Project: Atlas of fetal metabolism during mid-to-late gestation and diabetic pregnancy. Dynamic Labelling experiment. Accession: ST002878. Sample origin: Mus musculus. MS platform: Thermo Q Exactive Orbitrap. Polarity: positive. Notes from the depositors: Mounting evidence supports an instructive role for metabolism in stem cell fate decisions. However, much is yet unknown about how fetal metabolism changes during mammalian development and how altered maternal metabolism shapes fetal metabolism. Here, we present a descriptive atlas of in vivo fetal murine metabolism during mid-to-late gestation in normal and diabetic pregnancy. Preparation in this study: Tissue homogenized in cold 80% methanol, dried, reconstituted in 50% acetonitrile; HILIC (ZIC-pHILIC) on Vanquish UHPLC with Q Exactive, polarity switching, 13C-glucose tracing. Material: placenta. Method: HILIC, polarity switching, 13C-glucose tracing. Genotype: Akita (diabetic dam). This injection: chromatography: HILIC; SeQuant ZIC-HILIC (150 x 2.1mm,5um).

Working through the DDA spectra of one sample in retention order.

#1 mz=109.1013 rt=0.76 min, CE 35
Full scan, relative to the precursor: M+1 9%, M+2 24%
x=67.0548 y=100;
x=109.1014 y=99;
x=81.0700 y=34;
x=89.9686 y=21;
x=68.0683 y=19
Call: Composition C8H13+; not identified further. Estimated probability 0.97.
Peak assignments: 109.1014 C8H13+ precursor; 81.0700 C6H9+ loss of C2H4; 67.0548 C5H7+ loss of C3H6

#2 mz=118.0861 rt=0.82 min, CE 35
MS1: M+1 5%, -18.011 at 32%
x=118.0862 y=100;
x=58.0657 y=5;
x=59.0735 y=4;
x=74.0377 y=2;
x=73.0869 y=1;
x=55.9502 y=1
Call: Composition C5H12NO2+; not identified further. Estimated probability 1.00.
Peak assignments: 118.0862 C5H12NO2+ precursor; 58.0657 C3H8N+ loss of C2H4O2

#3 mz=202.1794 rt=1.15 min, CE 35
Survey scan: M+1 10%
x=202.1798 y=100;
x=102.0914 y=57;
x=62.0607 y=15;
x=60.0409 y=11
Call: Composition C11H24NO2+; not identified further. Estimated probability 0.99.
Peak assignments: 202.1798 C11H24NO2+ precursor; 102.0914 C5H12NO+; 62.0607 C2H8NO+
Ranked candidates for C11H23NO2 [M+H]+: 4-Hydroxy-1-(2-hydroxyethyl)-2,2,6,6-tetramethylpiperidine, CC1(C)CC(O)CC(C)(C)N1CCO, p=0.46; something else, p=0.54

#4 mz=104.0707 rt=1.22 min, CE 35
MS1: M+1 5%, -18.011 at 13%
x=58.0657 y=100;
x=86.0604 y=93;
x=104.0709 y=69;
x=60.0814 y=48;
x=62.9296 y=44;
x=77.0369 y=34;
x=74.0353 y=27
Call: C4H10NO2+; most likely C4H9NO2 as [M+H]+. No structure assigned. Estimated probability 0.95.
Peak assignments: 104.0709 C4H10NO2+ precursor; 86.0604 C4H8NO+ loss of H2O; 60.0814 C3H10N+ loss of CO2; 58.0657 C3H8N+ loss of CH2O2
Ranked candidates for C4H9NO2 [M+H]+: 3-aminoisobutanoic acid, CC(CN)C(=O)O, p=0.22; something else, p=0.78

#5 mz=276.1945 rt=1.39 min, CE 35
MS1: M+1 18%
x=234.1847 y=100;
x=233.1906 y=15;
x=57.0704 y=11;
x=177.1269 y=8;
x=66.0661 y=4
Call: Composition C17H26NO2+; not identified further. Estimated probability 0.99.
Peak assignments: 234.1847 C15H24NO+ loss of C2H2O; 233.1906 C16H25O+ loss of HNCO; 177.1269 C12H17O+ loss of C5H9NO; 57.0704 C4H9+

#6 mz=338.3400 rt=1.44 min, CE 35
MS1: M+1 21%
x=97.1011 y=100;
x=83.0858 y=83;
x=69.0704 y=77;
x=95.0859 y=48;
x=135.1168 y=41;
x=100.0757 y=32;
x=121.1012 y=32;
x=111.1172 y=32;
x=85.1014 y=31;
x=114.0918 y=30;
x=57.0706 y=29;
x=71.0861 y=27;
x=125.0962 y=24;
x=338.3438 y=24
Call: C22H43NO, [M+H]+: FA 22:1 amide or an isomer (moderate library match). Class: fatty acid amide.
Peak assignments: 338.3438 C22H44NO+ precursor; 135.1168 C10H15+; 125.0962 C8H13O+; 121.1012 C9H13+; 114.0918 C6H12NO+; 111.1172 C8H15+; 100.0757 C5H10NO+; 97.1011 C7H13+; 95.0859 C7H11+; 85.1014 C6H13+; 83.0858 C6H11+; 71.0861 C5H11+; 69.0704 C5H9+; 57.0706 C4H9+

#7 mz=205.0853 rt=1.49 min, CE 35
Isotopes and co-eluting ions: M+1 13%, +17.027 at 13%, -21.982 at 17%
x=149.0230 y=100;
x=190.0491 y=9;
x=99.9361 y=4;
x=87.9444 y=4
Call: Composition C12H13O3+; not identified further. Estimated probability 0.99.
Peak assignments: 149.0230 C8H5O3+ loss of C4H8
Ranked candidates for C12H14O4 [M+H-H2O]+: Diethyl phthalate, CCOC(=O)c1ccccc1C(=O)OCC, p=0.27; something else, p=0.73

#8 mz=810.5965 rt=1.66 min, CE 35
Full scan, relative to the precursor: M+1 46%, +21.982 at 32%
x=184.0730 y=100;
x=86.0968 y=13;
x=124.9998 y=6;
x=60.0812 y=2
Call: C46H85NO8P+; most likely C46H84NO8P as [M+H]+. No structure assigned. Likely class: Glycerophospholipids. Estimated probability 0.94.
Peak assignments: 184.0730 C5H15NO4P+; 124.9998 C2H6O4P+; 86.0968 C5H12N+

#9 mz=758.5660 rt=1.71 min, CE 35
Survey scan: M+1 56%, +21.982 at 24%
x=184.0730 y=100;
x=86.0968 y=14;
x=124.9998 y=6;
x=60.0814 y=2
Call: Fragments are those of a phosphatidylcholine. Mass fits PC 34:2, C42H80NO8P, as [M+H]+.
Peak assignments: 184.0730 C5H15NO4P+; 124.9998 C2H6O4P+; 86.0968 C5H12N+

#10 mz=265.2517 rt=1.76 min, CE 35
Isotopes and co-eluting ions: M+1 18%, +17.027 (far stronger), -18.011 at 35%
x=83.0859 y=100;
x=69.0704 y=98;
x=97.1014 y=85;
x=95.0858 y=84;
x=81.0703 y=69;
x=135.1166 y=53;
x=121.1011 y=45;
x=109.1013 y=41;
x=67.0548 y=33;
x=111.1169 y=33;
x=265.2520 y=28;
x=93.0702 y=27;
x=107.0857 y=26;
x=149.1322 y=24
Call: Composition C18H33O+; not identified further. Likely class: Fatty Acyls. Estimated probability 1.00.
Peak assignments: 265.2520 C18H33O+ precursor; 149.1322 C11H17+; 135.1166 C10H15+; 121.1011 C9H13+; 111.1169 C8H15+; 109.1013 C8H13+; 107.0857 C8H11+; 97.1014 C7H13+; 95.0858 C7H11+; 93.0702 C7H9+; 83.0859 C6H11+; 81.0703 C6H9+; 69.0704 C5H9+; 67.0548 C5H7+

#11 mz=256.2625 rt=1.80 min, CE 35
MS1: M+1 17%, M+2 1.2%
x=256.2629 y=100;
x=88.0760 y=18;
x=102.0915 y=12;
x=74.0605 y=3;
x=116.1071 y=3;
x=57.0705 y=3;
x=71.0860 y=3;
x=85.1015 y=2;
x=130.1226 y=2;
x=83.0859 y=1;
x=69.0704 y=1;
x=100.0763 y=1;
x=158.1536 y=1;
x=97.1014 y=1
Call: Palmitamide, C16H33NO, [M+H]+, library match (level 2). SMILES CCCCCCCCCCCCCCCC(N)=O Lipid shorthand: FA 16:0 amide. Chain, branch and double-bond positions are not determined.
Peak assignments: 256.2629 C16H34NO+ precursor; 158.1536 C9H20NO+ loss of C7H14; 130.1226 C7H16NO+; 116.1071 C6H14NO+; 102.0915 C5H12NO+; 100.0763 C5H10NO+; 97.1014 C7H13+; 88.0760 C4H10NO+; 85.1015 C6H13+; 83.0859 C6H11+; 74.0605 C3H8NO+; 71.0860 C5H11+; 69.0704 C5H9+; 57.0705 C4H9+

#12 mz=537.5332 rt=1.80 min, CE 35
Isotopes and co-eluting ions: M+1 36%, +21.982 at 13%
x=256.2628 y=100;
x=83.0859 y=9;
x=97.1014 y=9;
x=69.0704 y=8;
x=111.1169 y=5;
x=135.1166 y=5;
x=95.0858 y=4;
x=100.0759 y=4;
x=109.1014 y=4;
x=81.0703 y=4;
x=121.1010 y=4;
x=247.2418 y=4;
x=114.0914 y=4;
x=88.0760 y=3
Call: Composition C34H69N2O2+; not identified further. Likely class: Fatty Acyls. Estimated probability 0.90.
Peak assignments: 256.2628 C16H34NO+; 135.1166 C10H15+; 111.1169 C8H15+; 109.1014 C8H13+; 100.0759 C5H10NO+; 97.1014 C7H13+; 95.0858 C7H11+; 83.0859 C6H11+; 69.0704 C5H9+
